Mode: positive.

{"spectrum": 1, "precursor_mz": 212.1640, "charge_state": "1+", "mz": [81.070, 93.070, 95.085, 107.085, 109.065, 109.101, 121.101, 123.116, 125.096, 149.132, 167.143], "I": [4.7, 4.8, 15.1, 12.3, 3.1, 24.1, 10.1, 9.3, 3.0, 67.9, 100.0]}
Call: Ion formula C12H22NO2+; adduct and structure open. Retention 2.9 min.

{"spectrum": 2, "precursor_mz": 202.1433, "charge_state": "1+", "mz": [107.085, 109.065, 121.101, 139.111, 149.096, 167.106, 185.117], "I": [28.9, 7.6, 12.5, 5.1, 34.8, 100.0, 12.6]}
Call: Ion C10H20NO3+, likely [M+NH4]+ of C10H16O3; structure open. Likely class: Lactones. Retention 2.2 min.
Candidates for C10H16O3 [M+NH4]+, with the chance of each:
- 17% CC(=O)CCCCC1CCC(=O)O1 (in silico)
- 3% CC(=O)CCC1CC(=O)OC1(C)C
- 3% 6,6-dimethyl-5-(2-oxopropyl)oxan-2-one, CC(=O)CC1CCC(=O)OC1(C)C
- 77% other

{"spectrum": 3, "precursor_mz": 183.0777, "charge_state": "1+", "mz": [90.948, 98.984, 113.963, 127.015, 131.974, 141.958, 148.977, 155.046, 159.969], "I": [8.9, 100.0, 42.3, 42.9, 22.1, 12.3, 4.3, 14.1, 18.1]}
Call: Best structure, with high confidence: Triethyl phosphate, CCOP(=O)(OCC)OCC (C6H15O4P, [M+H]+). Likely class: Organic phosphoric acids and derivatives. Retention 3.0 min.
Candidates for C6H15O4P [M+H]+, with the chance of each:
- 97% Triethyl phosphate, CCOP(=O)(OCC)OCC
- 3% other

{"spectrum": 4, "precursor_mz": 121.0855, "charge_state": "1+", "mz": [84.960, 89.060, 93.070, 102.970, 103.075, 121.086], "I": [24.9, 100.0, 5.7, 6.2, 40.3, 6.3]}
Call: Peaks explained: 103.075 C5H11O2+, 89.060 C4H9O2+. Ion formula C5H13O3+; adduct and structure open. Likely class: Organooxygen compounds. Retention 1.2 min.

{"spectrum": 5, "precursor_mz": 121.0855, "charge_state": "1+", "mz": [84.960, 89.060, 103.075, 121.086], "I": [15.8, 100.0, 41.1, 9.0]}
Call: Assigned ions: 103.075 C5H11O2+, 89.060 C4H9O2+. Ion formula C5H13O3+; adduct and structure open. Likely class: Organooxygen compounds. Retention 1.0 min.

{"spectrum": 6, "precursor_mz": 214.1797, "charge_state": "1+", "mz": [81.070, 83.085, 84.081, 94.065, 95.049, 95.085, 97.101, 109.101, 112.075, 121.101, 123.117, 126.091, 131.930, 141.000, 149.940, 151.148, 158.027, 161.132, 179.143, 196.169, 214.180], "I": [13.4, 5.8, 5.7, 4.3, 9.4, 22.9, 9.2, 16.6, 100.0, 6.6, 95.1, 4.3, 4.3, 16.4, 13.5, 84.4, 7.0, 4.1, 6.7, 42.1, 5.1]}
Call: Ion formula C12H24NO2+; adduct and structure open. Retention 3.0 min.

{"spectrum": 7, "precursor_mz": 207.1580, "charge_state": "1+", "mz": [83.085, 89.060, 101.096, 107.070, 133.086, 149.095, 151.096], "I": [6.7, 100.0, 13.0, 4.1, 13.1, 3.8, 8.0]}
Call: Best structure, with high confidence: Triethylene glycol monobutyl ether, CCCCOCCOCCOCCO (C10H22O4, [M+H]+). Retention 2.6 min.
Candidates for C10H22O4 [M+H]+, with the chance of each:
- 98% Triethylene glycol monobutyl ether, CCCCOCCOCCOCCO
- 2% other

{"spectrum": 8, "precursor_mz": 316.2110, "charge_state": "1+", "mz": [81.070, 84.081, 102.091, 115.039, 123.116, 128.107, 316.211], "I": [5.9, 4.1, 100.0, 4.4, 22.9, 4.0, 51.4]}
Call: Ion C16H30NO5+, likely [M+H]+ of C16H29NO5; structure open. Likely class: Fatty Acyls. Retention 1.6 min.
Candidates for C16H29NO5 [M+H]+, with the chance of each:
- 11% COC(=O)CCC(=O)OCCN1C(C)(C)CC(O)CC1(C)C
- 3% CC1(C)CC(OC(=O)CCCC(=O)O)CC(C)(C)N1CCO (in silico)
- 3% COC(=O)CCC(=O)OC1CC(C)(C)N(CCO)C(C)(C)C1 (in silico)
- 83% other

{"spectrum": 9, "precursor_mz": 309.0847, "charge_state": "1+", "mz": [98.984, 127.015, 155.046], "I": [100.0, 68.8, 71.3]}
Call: Ion formula C8H23O8P2+; adduct and structure open. Likely class: Organic phosphoric acids and derivatives. Retention 0.5 min.

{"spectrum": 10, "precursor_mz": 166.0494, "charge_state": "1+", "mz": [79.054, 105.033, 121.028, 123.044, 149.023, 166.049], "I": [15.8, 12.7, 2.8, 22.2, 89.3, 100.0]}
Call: Ion formula C8H8NO3+; adduct and structure open. Likely class: Benzene and substituted derivatives. Retention 1.0 min.

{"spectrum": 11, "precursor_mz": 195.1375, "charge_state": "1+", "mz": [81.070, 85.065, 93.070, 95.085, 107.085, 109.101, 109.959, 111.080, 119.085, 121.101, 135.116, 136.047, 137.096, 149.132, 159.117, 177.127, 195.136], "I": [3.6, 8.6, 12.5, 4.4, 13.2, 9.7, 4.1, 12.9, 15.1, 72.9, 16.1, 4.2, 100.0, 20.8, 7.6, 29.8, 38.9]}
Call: Ion formula C12H19O2+; adduct and structure open. Retention 3.1 min.

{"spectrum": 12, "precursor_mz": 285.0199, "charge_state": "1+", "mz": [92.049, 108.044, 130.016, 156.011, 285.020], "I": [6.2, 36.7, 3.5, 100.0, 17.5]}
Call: C10H9ClN4O2S, seen as [M+H]+. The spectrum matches Sulfachloropyridazine, Nc1ccc(S(=O)(=O)Nc2ccc(Cl)nn2)cc1 (MSI level 2). Class: Benzenoids / Benzene and substituted derivatives. Retention 2.3 min.

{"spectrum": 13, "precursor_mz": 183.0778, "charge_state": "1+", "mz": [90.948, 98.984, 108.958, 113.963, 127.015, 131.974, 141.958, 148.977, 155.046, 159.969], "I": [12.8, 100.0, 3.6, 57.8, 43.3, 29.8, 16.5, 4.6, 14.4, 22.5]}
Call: Ion formula C11H12NaO+; adduct and structure open. This ion alone may not settle the call. Retention 3.1 min.

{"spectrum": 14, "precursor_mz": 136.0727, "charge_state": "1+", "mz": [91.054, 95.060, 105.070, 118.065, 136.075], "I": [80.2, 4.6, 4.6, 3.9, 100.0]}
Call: Ion formula C8H10NO+; adduct and structure open. Retention 1.1 min.

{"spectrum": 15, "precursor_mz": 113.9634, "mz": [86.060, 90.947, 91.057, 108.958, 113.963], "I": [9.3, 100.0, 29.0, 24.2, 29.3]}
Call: Unassigned. Retention 0.7 min.

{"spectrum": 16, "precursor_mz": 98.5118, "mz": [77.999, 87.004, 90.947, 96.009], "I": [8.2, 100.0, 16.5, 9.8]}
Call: Unassigned. Retention 2.5 min.

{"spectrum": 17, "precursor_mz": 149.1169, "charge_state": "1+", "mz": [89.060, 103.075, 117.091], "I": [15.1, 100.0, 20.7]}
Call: Ion C7H17O3+, likely [M+H]+ of C7H16O3; structure open. Retention 1.8 min.
Candidates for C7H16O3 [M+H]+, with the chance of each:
- 33% 1-ethoxy-2-(2-methoxyethoxy)ethane, CCOCCOCCOC
- 6% Triethyl orthoformate, CCOC(OCC)OCC
- 61% other

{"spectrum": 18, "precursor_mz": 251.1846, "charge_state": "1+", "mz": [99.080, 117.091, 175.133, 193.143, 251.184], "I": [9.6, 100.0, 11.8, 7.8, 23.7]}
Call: Ion formula C12H27O5+; adduct and structure open. Likely class: Organooxygen compounds. Retention 2.4 min.

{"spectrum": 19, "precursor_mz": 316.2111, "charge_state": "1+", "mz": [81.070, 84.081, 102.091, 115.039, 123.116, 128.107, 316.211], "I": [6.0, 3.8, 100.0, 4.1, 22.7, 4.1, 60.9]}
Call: Ion C16H30NO5+, likely [M+H]+ of C16H29NO5; structure open. Retention 1.7 min.
Candidates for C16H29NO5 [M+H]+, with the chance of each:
- 11% COC(=O)CCC(=O)OCCN1C(C)(C)CC(O)CC1(C)C
- 3% CC1(C)CC(OC(=O)CCCC(=O)O)CC(C)(C)N1CCO (in silico)
- 3% COC(=O)CCC(=O)OC1CC(C)(C)N(CCO)C(C)(C)C1 (in silico)
- 83% other

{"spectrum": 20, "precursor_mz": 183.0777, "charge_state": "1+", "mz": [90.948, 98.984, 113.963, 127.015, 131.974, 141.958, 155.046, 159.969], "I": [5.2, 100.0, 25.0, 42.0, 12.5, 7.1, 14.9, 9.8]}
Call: Best structure, with high confidence: Triethyl phosphate, CCOP(=O)(OCC)OCC (C6H15O4P, [M+H]+). Retention 2.8 min.
Candidates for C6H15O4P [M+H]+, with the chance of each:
- 97% Triethyl phosphate, CCOP(=O)(OCC)OCC
- 3% other

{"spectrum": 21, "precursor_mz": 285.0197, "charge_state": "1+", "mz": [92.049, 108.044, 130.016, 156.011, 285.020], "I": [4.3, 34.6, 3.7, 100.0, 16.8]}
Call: Level 2: Sulfachloropyridazine | C10H9ClN4O2S | [M+H]+ | Nc1ccc(S(=O)(=O)Nc2ccc(Cl)nn2)cc1. Compound class: Benzene and substituted derivatives. Retention 2.5 min.

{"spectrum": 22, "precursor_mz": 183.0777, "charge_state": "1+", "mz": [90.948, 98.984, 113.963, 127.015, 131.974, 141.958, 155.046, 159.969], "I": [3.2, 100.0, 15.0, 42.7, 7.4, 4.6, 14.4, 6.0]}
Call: Best structure, with high confidence: Triethyl phosphate, CCOP(=O)(OCC)OCC (C6H15O4P, [M+H]+). Likely class: Organic phosphoric acids and derivatives. Retention 2.7 min.
Candidates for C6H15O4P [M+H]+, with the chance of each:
- 97% Triethyl phosphate, CCOP(=O)(OCC)OCC
- 3% other

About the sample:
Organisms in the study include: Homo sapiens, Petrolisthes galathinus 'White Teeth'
Mass spectrometer: Q Exactive
Study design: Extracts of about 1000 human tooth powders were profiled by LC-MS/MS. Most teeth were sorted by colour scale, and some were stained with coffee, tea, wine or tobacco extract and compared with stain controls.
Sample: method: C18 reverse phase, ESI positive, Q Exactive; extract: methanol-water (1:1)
Study: phase2 1000 teeth
MassIVE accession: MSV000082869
